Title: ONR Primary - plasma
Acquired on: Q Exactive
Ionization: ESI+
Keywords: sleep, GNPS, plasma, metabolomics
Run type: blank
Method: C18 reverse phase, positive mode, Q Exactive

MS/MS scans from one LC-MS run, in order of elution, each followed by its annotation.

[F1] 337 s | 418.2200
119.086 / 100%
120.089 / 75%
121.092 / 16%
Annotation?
No annotation.

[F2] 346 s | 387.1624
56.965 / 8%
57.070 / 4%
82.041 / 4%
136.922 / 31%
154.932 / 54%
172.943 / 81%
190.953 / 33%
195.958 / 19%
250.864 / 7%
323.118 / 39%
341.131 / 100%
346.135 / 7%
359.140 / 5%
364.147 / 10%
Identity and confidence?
No confident match or formula.

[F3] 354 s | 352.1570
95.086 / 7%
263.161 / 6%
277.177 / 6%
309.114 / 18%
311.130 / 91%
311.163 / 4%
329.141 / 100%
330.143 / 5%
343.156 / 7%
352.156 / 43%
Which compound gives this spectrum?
No annotation.

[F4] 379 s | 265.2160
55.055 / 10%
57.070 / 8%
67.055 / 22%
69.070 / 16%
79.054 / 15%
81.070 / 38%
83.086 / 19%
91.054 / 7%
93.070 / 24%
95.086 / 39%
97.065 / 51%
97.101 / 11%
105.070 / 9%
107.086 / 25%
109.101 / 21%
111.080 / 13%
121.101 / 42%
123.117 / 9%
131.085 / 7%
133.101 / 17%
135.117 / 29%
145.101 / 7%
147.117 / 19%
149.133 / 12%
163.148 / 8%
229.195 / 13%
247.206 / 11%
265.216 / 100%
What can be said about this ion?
Composition C17H29O2+; not identified further.
